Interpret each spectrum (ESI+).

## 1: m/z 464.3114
strong (>30%): 292.2982 [C20H38N+]
medium (5-30%): 293.3027 310.3111 311.3092 464.3094 [C23H47NO6P+ precursor]
weak (<5%): 98.9825 155.0078 294.3104 365.1372 390.2638 446.2972
-> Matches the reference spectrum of LPE O-18:2: C23H46NO6P, ion [M+H]+. Observed at 367 s.

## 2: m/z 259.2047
strong (>30%): 105.0693 [C8H9+] 117.0691 [C9H9+] 119.0853 [C9H11+] 129.0675 131.0866 145.1005 [C11H13+] 147.1182 159.1172 [C12H15+] 161.1319 [C12H17+] 171.1162 [C13H15+] 173.1327 [C13H17+] 175.1482 [C13H19+] 199.1483 [C15H19+] 241.1947 [C18H25+] 242.1954 259.2036 [C18H27O+ precursor]
medium (5-30%): 107.0863 121.1012 [C9H13+] 133.1001 [C10H13+] 149.1324 [C11H17+] 157.1001 [C12H13+] 163.1474 [C12H19+] 175.1129 185.1325 [C14H17+] 187.1475 [C14H19+] 189.1265 [C13H17O+] 213.1631 [C16H21+] 215.1837
-> The ion is C18H27O+. Estimated probability 1.00. Observed at 377 s.

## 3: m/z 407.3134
strong (>30%): 105.0682 119.0844 [C9H11+] 121.1000 [C9H13+] 131.0848 [C10H11+] 133.1008 [C10H13+] 135.1167 [C10H15+] 145.1007 [C11H13+] 147.1153 [C11H15+] 171.1150 185.1302 203.1815 217.1927 297.2562 [C22H33+] 315.2656 [C22H35O+]
medium (5-30%): 95.0834 143.0809 157.1024 159.1178 161.1294 175.1462 189.1598 191.1779 [C14H23+] 199.1473 [C15H19+] 203.1413 [C14H19O+] 213.1673 215.1750 231.2089 [C17H27+] 316.2708
-> The ion is C25H43O4+. Estimated probability 0.98. Observed at 441 s.

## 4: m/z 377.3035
strong (>30%): 123.0806 [C8H11O+] 179.1432 [C12H19O+] 377.3002 [C24H41O3+ precursor]
medium (5-30%): 105.0693 [C8H9+] 107.0854 [C8H11+] 109.0613 109.1035 121.0999 [C9H13+] 123.1166 [C9H15+] 124.0856 133.1016 [C10H13+] 137.0966 147.0990 149.1324 [C11H17+] 151.1081 161.1350 179.0909 180.1393 201.1685 233.1940 249.1866 259.2027 289.2478 293.2156 303.2531 309.2359 321.2389 331.2688
-> The ion is C24H41O3+. Estimated probability 0.97. Observed at 457 s.

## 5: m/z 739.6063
strong (>30%): 381.2953 [C21H42NaO4+]
medium (5-30%): 184.0706 379.2840 [C23H39O4+] 382.3032 736.4712 737.4733
weak (<5%): 313.2744 377.2439 380.2790 383.3027 735.4561 736.4136 737.3899
-> The ion is C42H84NaO8+. Estimated probability 0.96. Observed at 461 s.

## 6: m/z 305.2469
strong (>30%): 95.0852 [C7H11+] 105.0699 [C8H9+] 107.0835 119.0848 [C9H11+] 121.1002 [C9H13+] 131.0860 [C10H11+] 133.1013 [C10H13+] 135.1163 [C10H15+] 145.1003 [C11H13+] 147.1151 149.1304 161.1349 163.1469 [C12H19+] 175.1481 [C13H19+] 185.1355 217.1949 [C16H25+] 241.1974 305.2434 [C20H33O2+ precursor]
medium (5-30%): 109.0987 157.1022 163.1156 171.1165 175.1196 176.1521 177.1286 177.1584 189.1267 [C13H17O+] 259.2058 [C18H27O+]
-> The ion is C20H33O2+. Estimated probability 0.99. Observed at 462 s.

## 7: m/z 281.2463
strong (>30%): 95.0858 [C7H11+] 105.0695 [C8H9+] 107.0859 [C8H11+] 109.0998 [C8H13+] 119.0847 [C9H11+] 121.1013 [C9H13+] 123.1159 [C9H15+] 133.1003 [C10H13+] 135.1163 [C10H15+] 137.0953 [C9H13O+] 147.1168 [C11H15+] 161.1294 175.1501 217.1928 235.2069
medium (5-30%): 109.0649 [C7H9O+] 113.0986 122.1057 123.0809 [C8H11O+] 137.1310 [C10H17+] 139.1131 149.1327 [C11H17+] 151.1176 153.1283 167.1435 191.1829 193.1951 [C14H25+] 218.1935
-> The ion is C18H33O2+. Likely class: Fatty Acyls. Estimated probability 1.00. Observed at 466 s.

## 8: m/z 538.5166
strong (>30%): 264.2681 [C18H34N+]
medium (5-30%): 252.2706 256.2661 265.2701 282.2744 536.5991
weak (<5%): 135.1190 252.2081 253.2673 283.2646 311.2918 520.5206
-> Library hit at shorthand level: Cer 18:1;O2/16:0 | C34H67NO3 | [M+H]+. Observed at 563 s.

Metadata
Source given for the study: animalia
Acquired on: maXis
Preparation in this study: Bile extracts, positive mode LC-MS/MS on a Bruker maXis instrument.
Method: positive mode LC-MS/MS, maXis
Material: bile
Title: Bile Extracts from over 1600 animals Positive mode
Tags: Bile Acids, Animals, Bile Salts
Repository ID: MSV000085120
